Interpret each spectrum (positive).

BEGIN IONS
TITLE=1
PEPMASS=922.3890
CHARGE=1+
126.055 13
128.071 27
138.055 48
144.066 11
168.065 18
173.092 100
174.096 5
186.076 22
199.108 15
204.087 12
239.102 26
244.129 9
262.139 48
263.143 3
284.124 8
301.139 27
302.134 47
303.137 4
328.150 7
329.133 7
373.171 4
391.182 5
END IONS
C37H59N7O20, [M+H]+: (NAG)(anNAM)-AemA or an isomer (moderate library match). CC(=O)NC1C(OC2C3COC(O3)C(NC(C)=O)C2OC(C)C(=O)NC(C)C(=O)NC(CCC(=O)NC(CCCC(N)C(=O)O)C(=O)NC(C)C(=O)O)C(=O)O)OC(CO)C(O)C1O. RT 2.9 min.
Peak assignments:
- 391.182: C15H27N4O8+
- 373.171: C15H25N4O7+
- 204.087: C8H14NO5+
- 199.108: C9H15N2O3+
- 173.092: C7H13N2O3+
- 168.065: C8H10NO3+
- 144.066: C6H10NO3+
- 138.055: C7H8NO2+
- 128.071: C6H10NO2+
- 126.055: C6H8NO2+

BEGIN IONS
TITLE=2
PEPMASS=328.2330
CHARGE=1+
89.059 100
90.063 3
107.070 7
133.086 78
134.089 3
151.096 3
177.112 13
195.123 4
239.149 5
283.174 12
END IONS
Likely formula C14H30O7 ([M+NH4]+, ion C14H34NO7+). RT 3.8 min.
Peak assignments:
- 283.174: C12H27O7+ loss of C2H7N
- 239.149: C10H23O6+ loss of C4H11NO
- 195.123: C8H19O5+
- 177.112: C8H17O4+
- 133.086: C6H13O3+
- 107.070: C4H11O3+
- 89.059: C4H9O2+
Structure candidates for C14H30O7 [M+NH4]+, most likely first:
- CCOCCOCCOCCOCCOCCOCCO: 48%
- CCC(O)COCCOCCOCCOCCOCCO: 3%
- something else: 49%

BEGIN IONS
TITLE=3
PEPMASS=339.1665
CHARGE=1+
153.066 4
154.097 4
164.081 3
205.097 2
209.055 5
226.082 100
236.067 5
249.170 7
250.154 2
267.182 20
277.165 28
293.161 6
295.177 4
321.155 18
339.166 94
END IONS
Formula C15H22N4O5 ([M+H]+), rings plus double bonds: 7. No structure assigned. RT 2.8 min.
Peak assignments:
- 339.166: C15H23N4O5+ precursor
- 321.155: C15H21N4O4+ loss of H2O
- 295.177: C14H23N4O3+ loss of CO2
- 293.161: C14H21N4O3+ loss of CH2O2
- 277.165: C14H21N4O2+ loss of CH2O3
- 267.182: C13H23N4O2+ loss of C2O3
- 249.170: C13H21N4O+ loss of C2H2O4
- 236.067: C10H10N3O4+
- 226.082: C9H12N3O4+
- 209.055: C9H9N2O4+

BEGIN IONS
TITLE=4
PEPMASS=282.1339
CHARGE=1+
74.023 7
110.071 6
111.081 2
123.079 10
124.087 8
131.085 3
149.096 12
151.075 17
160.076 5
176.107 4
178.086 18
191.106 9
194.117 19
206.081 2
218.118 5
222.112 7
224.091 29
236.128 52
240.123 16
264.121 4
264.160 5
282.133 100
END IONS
Likely formula C14H19NO5 ([M+H]+, ion C14H20NO5+). RT 1.7 min.
Peak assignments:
- 282.133: C14H20NO5+ precursor
- 240.123: C12H18NO4+ loss of C2H2O
- 236.128: C13H18NO3+ loss of CH2O2
- 224.091: C11H14NO4+ loss of C3H6O
- 222.112: C12H16NO3+ loss of C2H4O2
- 218.118: C13H16NO2+ loss of CH2O2 + H2O
- 206.081: C11H12NO3+ loss of C3H8O2
- 194.117: C11H16NO2+ loss of C3H4O3
- 191.106: C12H15O2+ loss of C2H5NO3
- 178.086: C10H12NO2+
- 176.107: C11H14NO+
- 160.076: C10H10NO+
- 151.075: C9H11O2+
- 149.096: C10H13O+
- 131.085: C10H11+
- 123.079: C8H11O+
- 111.081: C7H11O+
- 74.023: C2H4NO2+
Structure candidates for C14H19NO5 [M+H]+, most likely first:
- CC(=O)C=CC=C(C)C1CNC(C(=O)O)C1CC(=O)O (in silico): 22%
- something else: 78%

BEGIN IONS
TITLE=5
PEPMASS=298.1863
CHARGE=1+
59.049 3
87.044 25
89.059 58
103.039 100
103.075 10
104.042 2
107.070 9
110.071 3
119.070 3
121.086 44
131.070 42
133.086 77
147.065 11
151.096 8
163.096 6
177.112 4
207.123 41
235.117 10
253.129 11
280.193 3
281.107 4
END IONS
Likely formula C12H24O7 ([M+NH4]+, ion C12H28NO7+). RT 2.9 min.
Peak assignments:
- 235.117: C10H19O6+ loss of C2H9NO
- 207.123: C9H19O5+ loss of C3H9NO2
- 163.096: C7H15O4+
- 151.096: C6H15O4+
- 147.065: C6H11O4+
- 133.086: C6H13O3+
- 131.070: C6H11O3+
- 121.086: C5H13O3+
- 107.070: C4H11O3+
- 103.075: C5H11O2+
- 103.039: C4H7O3+
- 89.059: C4H9O2+
- 87.044: C4H7O2+
Structure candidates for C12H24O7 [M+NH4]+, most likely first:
- CCOC(=O)COCCOCCOCCOCCO: 48%
- something else: 52%

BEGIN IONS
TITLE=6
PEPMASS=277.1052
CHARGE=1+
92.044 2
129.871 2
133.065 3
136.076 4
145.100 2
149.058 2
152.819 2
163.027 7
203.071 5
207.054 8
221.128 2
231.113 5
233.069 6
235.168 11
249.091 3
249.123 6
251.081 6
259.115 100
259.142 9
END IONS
No annotation. RT 2.8 min.

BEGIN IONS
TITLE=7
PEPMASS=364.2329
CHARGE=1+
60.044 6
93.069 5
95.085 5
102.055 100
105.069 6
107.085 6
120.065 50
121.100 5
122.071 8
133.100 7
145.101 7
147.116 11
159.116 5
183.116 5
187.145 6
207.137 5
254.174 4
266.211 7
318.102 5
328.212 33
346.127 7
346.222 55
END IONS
Composition C17H34NO7+; not identified further. RT 3.5 min.
Peak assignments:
- 346.222: C17H32NO6+ loss of H2O
- 328.212: C17H30NO5+ loss of 2 H2O
- 266.211: C16H28NO2+ loss of CH6O5
- 254.174: C14H24NO3+
- 183.116: C14H15+
- 159.116: C12H15+
- 147.116: C11H15+
- 145.101: C11H13+
- 133.100: C10H13+
- 121.100: C9H13+
- 120.065: C4H10NO3+
- 107.085: C8H11+
- 105.069: C8H9+
- 102.055: C4H8NO2+
- 95.085: C7H11+
- 93.069: C7H9+
- 60.044: C2H6NO+

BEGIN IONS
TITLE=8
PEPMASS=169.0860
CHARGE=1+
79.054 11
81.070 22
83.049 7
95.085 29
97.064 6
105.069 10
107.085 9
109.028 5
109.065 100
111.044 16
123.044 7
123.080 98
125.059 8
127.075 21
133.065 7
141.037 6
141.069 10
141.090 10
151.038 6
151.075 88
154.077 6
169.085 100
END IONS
Composition C9H13O3+; not identified further. RT 2.4 min.
Peak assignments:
- 169.085: C9H13O3+ precursor
- 151.075: C9H11O2+ loss of H2O
- 141.090: C8H13O2+ loss of CO
- 133.065: C9H9O+ loss of 2 H2O
- 127.075: C7H11O2+ loss of C2H2O
- 125.059: C7H9O2+ loss of C2H4O
- 123.080: C8H11O+ loss of CH2O2
- 123.044: C7H7O2+ loss of C2H6O
- 111.044: C6H7O2+ loss of C3H6O
- 109.065: C7H9O+ loss of C2H4O2
- 109.028: C6H5O2+ loss of C3H8O
- 107.085: C8H11+ loss of CH2O3
- 105.069: C8H9+ loss of CH2O2 + H2O
- 97.064: C6H9O+ loss of C3H4O2
- 95.085: C7H11+ loss of C2H2O3
- 83.049: C5H7O+ loss of C4H6O2
- 81.070: C6H9+ loss of C3H4O3
- 79.054: C6H7+ loss of C3H6O3
Structure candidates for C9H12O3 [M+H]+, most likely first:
- 3-methyl-2-(3-oxobutyl)-2H-furan-5-one, CC(=O)CCC1OC(=O)C=C1C: 9%
- Epoxyoxophorone, CC1(C)CC(=O)C2OC2(C)C1=O: 4%
- 2-(3-oxobutyl)cyclopentane-1,3-dione, CC(=O)CCC1C(=O)CCC1=O: 3%
- CC(=O)CCC1=C(C)COC1=O (in silico): 3%
- something else: 81%

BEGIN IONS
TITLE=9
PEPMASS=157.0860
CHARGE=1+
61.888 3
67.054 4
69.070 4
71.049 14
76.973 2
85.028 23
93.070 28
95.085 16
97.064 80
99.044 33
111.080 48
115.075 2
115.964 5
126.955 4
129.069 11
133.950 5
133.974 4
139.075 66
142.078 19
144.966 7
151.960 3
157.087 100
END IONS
Composition C8H13O3+; not identified further. RT 3.3 min.
Peak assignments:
- 157.087: C8H13O3+ precursor
- 139.075: C8H11O2+ loss of H2O
- 111.080: C7H11O+ loss of CH2O2
- 99.044: C5H7O2+ loss of C3H6O
- 97.064: C6H9O+ loss of C2H4O2
- 95.085: C7H11+ loss of CH2O3
- 93.070: C7H9+ loss of CH2O2 + H2O
- 85.028: C4H5O2+ loss of C4H8O
- 71.049: C4H7O+ loss of C4H6O2
- 69.070: C5H9+ loss of C3H4O3
- 67.054: C5H7+ loss of C3H6O3

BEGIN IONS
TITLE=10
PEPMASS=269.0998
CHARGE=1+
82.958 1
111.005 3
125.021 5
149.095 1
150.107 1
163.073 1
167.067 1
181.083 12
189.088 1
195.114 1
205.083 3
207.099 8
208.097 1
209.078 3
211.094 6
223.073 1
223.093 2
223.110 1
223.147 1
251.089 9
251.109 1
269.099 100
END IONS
Likely formula C11H18O6 ([M+Na]+, ion C11H18NaO6+). RT 3.5 min.
Peak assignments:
- 269.099: C11H18NaO6+ precursor
- 251.089: C11H16NaO5+ loss of H2O
- 223.093: C10H16NaO4+ loss of CH2O2
- 211.094: C9H16NaO4+ loss of C2H2O2
- 209.078: C9H14NaO4+ loss of C2H4O2
- 207.099: C10H16NaO3+ loss of CH2O3
- 205.083: C10H14NaO3+ loss of CH2O2 + H2O
- 189.088: C10H14NaO2+ loss of CH4O4
- 181.083: C8H14NaO3+ loss of C3H4O3
- 167.067: C7H12NaO3+
- 163.073: C8H12NaO2+
- 149.095: C10H13O+
- 125.021: C4H6NaO3+
- 111.005: C3H4NaO3+

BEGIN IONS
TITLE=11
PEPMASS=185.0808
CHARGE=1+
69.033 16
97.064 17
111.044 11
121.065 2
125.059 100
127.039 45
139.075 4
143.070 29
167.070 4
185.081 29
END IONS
Likely formula C9H12O4 ([M+H]+, ion C9H13O4+). RT 3.8 min.
Peak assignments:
- 185.081: C9H13O4+ precursor
- 167.070: C9H11O3+ loss of H2O
- 143.070: C7H11O3+ loss of C2H2O
- 127.039: C6H7O3+ loss of C3H6O
- 125.059: C7H9O2+ loss of C2H4O2
- 111.044: C6H7O2+ loss of C3H6O2
- 97.064: C6H9O+ loss of C3H4O3
- 69.033: C4H5O+

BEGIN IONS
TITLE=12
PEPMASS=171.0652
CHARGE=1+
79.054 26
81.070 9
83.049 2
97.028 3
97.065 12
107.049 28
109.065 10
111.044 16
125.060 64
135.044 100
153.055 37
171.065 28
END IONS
Likely formula C8H10O4 ([M+H]+, ion C8H11O4+). RT 3.4 min.
Peak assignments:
- 171.065: C8H11O4+ precursor
- 153.055: C8H9O3+ loss of H2O
- 135.044: C8H7O2+ loss of 2 H2O
- 125.060: C7H9O2+ loss of CH2O2
- 111.044: C6H7O2+ loss of C2H4O2
- 109.065: C7H9O+ loss of CH2O3
- 107.049: C7H7O+ loss of CH2O2 + H2O
- 97.065: C6H9O+ loss of C2H2O3
- 81.070: C6H9+ loss of C2H2O4
- 79.054: C6H7+ loss of C2H4O4

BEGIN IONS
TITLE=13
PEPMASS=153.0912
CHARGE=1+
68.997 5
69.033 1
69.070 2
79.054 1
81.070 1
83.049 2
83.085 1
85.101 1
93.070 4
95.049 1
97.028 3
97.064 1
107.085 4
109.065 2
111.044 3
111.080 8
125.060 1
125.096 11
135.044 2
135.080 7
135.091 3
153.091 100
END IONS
Likely formula C9H12O2 ([M+H]+, ion C9H13O2+). RT 3.7 min.
Peak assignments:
- 153.091: C9H13O2+ precursor
- 135.080: C9H11O+ loss of H2O
- 125.096: C8H13O+ loss of CO
- 125.060: C7H9O2+ loss of C2H4
- 111.080: C7H11O+ loss of C2H2O
- 111.044: C6H7O2+ loss of C3H6
- 109.065: C7H9O+ loss of C2H4O
- 107.085: C8H11+ loss of CH2O2
- 97.064: C6H9O+ loss of C3H4O
- 97.028: C5H5O2+ loss of C4H8
- 95.049: C6H7O+ loss of C3H6O
- 93.070: C7H9+ loss of C2H4O2
- 83.085: C6H11+ loss of C3H2O2
- 83.049: C5H7O+ loss of C4H6O
- 81.070: C6H9+ loss of C3H4O2
- 79.054: C6H7+ loss of C3H6O2
- 69.070: C5H9+ loss of C4H4O2
- 69.033: C4H5O+ loss of C5H8O
- 68.997: C3HO2+ loss of C6H12

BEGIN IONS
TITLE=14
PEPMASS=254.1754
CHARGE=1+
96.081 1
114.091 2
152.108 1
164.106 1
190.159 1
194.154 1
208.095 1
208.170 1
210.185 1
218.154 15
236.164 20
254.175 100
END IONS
Likely formula C14H23NO3 ([M+H]+, ion C14H24NO3+). RT 3.8 min.
Peak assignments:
- 254.175: C14H24NO3+ precursor
- 236.164: C14H22NO2+ loss of H2O
- 218.154: C14H20NO+ loss of 2 H2O
- 208.170: C13H22NO+ loss of CH2O2
- 194.154: C12H20NO+ loss of C2H4O2
- 152.108: C9H14NO+
- 114.091: C6H12NO+

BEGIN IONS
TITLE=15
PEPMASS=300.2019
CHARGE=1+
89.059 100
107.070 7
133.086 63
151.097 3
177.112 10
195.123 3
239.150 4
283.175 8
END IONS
[M+NH4]+ of C12H26O7: Hexaethylene glycol, OCCOCCOCCOCCOCCOCCO. RT 3.8 min.
Peak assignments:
- 283.175: C12H27O7+ loss of NH3
- 133.086: C6H13O3+ from *CCOCCOCCO
- 107.070: C4H11O3+ from *OCCOCCO
- 89.059: C4H9O2+ from *CCOCCO
Structure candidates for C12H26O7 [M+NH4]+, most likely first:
- Hexaethylene glycol, OCCOCCOCCOCCOCCOCCO: 94%
- something else: 6%

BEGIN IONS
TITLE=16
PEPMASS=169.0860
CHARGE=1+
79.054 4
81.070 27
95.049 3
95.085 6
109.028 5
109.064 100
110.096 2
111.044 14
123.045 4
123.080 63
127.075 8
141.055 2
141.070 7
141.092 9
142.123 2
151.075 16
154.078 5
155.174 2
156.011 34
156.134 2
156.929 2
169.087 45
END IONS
Composition C9H13O3+; not identified further. RT 3.2 min.
Peak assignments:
- 169.087: C9H13O3+ precursor
- 151.075: C9H11O2+ loss of H2O
- 127.075: C7H11O2+ loss of C2H2O
- 123.080: C8H11O+ loss of CH2O2
- 111.044: C6H7O2+ loss of C3H6O
- 109.064: C7H9O+ loss of C2H4O2
- 109.028: C6H5O2+ loss of C3H8O
- 95.085: C7H11+ loss of C2H2O3
- 81.070: C6H9+ loss of C3H4O3
Structure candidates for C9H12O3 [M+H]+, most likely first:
- 3-methyl-2-(3-oxobutyl)-2H-furan-5-one, CC(=O)CCC1OC(=O)C=C1C: 9%
- Epoxyoxophorone, CC1(C)CC(=O)C2OC2(C)C1=O: 4%
- 2-(3-oxobutyl)cyclopentane-1,3-dione, CC(=O)CCC1C(=O)CCC1=O: 3%
- CC(=O)CCC1=C(C)COC1=O (in silico): 3%
- something else: 81%

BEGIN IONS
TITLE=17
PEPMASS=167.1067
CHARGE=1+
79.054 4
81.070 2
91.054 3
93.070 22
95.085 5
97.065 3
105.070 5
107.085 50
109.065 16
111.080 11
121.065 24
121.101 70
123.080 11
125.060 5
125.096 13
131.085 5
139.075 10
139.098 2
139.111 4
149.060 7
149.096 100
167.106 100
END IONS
Composition C10H15O2+; not identified further. RT 3.8 min.
Peak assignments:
- 167.106: C10H15O2+ precursor
- 149.096: C10H13O+ loss of H2O
- 139.075: C8H11O2+ loss of C2H4
- 131.085: C10H11+ loss of 2 H2O
- 125.096: C8H13O+ loss of C2H2O
- 125.060: C7H9O2+ loss of C3H6
- 123.080: C8H11O+ loss of C2H4O
- 121.101: C9H13+ loss of CH2O2
- 121.065: C8H9O+ loss of C2H6O
- 111.080: C7H11O+ loss of C3H4O
- 109.065: C7H9O+ loss of C3H6O
- 107.085: C8H11+ loss of C2H4O2
- 105.070: C8H9+ loss of C2H6O2
- 95.085: C7H11+ loss of C3H4O2
- 93.070: C7H9+ loss of C3H6O2

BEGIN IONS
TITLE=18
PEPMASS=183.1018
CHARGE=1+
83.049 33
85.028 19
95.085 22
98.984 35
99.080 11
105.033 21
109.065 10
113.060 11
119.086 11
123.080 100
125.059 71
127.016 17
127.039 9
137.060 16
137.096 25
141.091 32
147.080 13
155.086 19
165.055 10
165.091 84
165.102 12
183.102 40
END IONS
Likely formula C10H14O3 ([M+H]+, ion C10H15O3+). RT 3.5 min.
Peak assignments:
- 183.102: C10H15O3+ precursor
- 165.091: C10H13O2+ loss of H2O
- 147.080: C10H11O+ loss of 2 H2O
- 141.091: C8H13O2+ loss of C2H2O
- 137.096: C9H13O+ loss of CH2O2
- 137.060: C8H9O2+ loss of C2H6O
- 127.039: C6H7O3+ loss of C4H8
- 125.059: C7H9O2+ loss of C3H6O
- 123.080: C8H11O+ loss of C2H4O2
- 119.086: C9H11+ loss of CH2O2 + H2O
- 113.060: C6H9O2+ loss of C4H6O
- 109.065: C7H9O+ loss of C3H6O2
- 105.033: C7H5O+ loss of C3H10O2
- 99.080: C6H11O+ loss of C4H4O2
- 95.085: C7H11+ loss of C3H4O3
- 85.028: C4H5O2+ loss of C6H10O
- 83.049: C5H7O+
Structure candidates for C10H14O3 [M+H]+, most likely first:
- 2-acetyl-5,5-dimethylcyclohexane-1,3-dione, CC(=O)C1C(=O)CC(C)(C)CC1=O: 19%
- 2-ethyl-2-(2-oxopropyl)cyclopentane-1,3-dione, CCC1(CC(C)=O)C(=O)CCC1=O: 3%
- something else: 78%

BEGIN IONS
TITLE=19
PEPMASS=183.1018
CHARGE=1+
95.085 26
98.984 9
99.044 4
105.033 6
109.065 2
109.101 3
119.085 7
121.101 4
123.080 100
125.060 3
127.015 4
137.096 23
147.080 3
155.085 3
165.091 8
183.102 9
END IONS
Composition C10H15O3+; not identified further. RT 2.8 min.
Peak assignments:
- 183.102: C10H15O3+ precursor
- 165.091: C10H13O2+ loss of H2O
- 137.096: C9H13O+ loss of CH2O2
- 123.080: C8H11O+ loss of C2H4O2
- 121.101: C9H13+ loss of CH2O3
- 119.085: C9H11+ loss of CH2O2 + H2O
- 105.033: C7H5O+ loss of C3H10O2
- 99.044: C5H7O2+ loss of C5H8O
- 95.085: C7H11+ loss of C3H4O3

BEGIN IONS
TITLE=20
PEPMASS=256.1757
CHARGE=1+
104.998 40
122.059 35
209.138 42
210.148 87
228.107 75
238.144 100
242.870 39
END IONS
No confident match or formula. RT 2.8 min.

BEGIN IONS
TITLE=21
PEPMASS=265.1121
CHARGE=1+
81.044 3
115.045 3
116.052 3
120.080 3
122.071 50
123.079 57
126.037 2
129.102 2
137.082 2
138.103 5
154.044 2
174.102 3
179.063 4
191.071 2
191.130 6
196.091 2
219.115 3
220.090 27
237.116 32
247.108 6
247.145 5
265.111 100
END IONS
Composition C12H17N4OS+; not identified further. RT 2.7 min.
Peak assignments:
- 265.111: C12H17N4OS+ precursor
- 237.116: C11H17N4S+ loss of CO
- 220.090: C11H14N3S+ loss of CH3NO
- 179.063: C9H11N2S+ loss of C3H6N2O
- 174.102: C10H12N3+ loss of C2H5NOS
- 138.103: C7H12N3+
- 123.079: C6H9N3+•
- 122.071: C6H8N3+
- 120.080: C8H10N+
- 116.052: C5H10NS+
- 81.044: C4H5N2+

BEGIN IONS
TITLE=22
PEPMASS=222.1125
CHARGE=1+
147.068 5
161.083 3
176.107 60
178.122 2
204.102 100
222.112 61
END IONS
Likely formula C12H15NO3 ([M+H]+, ion C12H16NO3+). RT 2.3 min.
Peak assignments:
- 222.112: C12H16NO3+ precursor
- 204.102: C12H14NO2+ loss of H2O
- 176.107: C11H14NO+ loss of CH2O2

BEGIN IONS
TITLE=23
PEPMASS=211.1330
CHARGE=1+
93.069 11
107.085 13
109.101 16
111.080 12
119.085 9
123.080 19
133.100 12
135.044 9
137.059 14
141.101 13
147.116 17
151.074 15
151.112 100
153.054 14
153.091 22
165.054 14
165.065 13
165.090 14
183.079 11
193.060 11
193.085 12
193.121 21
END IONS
Composition C12H19O3+; not identified further. RT 3.2 min.
Peak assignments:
- 193.121: C12H17O2+ loss of H2O
- 165.090: C10H13O2+ loss of C2H6O
- 153.091: C9H13O2+ loss of C3H6O
- 153.054: C8H9O3+ loss of C4H10
- 151.112: C10H15O+ loss of C2H4O2
- 151.074: C9H11O2+ loss of C3H8O
- 147.116: C11H15+ loss of CH2O2 + H2O
- 137.059: C8H9O2+ loss of C4H10O
- 133.100: C10H13+ loss of C2H6O3
- 123.080: C8H11O+ loss of C4H8O2
- 119.085: C9H11+ loss of C3H8O3
- 111.080: C7H11O+
- 109.101: C8H13+
- 107.085: C8H11+
- 93.069: C7H9+

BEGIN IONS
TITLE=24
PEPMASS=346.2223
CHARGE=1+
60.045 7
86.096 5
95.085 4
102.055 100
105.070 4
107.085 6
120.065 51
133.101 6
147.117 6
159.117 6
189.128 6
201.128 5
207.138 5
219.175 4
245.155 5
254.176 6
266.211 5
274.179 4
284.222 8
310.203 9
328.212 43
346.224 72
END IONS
Composition C17H32NO6+; not identified further. RT 3.5 min.
Peak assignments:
- 346.224: C17H32NO6+ precursor
- 328.212: C17H30NO5+ loss of H2O
- 284.222: C16H30NO3+ loss of CH2O3
- 274.179: C17H24NO2+ loss of H8O4
- 266.211: C16H28NO2+ loss of CH4O4
- 201.128: C14H17O+
- 189.128: C13H17O+
- 159.117: C12H15+
- 147.117: C11H15+
- 133.101: C10H13+
- 120.065: C4H10NO3+
- 107.085: C8H11+
- 105.070: C8H9+
- 102.055: C4H8NO2+
- 95.085: C7H11+
- 86.096: C5H12N+
- 60.045: C2H6NO+

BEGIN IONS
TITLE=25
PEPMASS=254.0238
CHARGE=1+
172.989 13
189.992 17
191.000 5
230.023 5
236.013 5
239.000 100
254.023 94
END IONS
No annotation. RT 2.7 min.

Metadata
Acquired on: LTQ Orbitrap Elite
This injection: run type: blank
Data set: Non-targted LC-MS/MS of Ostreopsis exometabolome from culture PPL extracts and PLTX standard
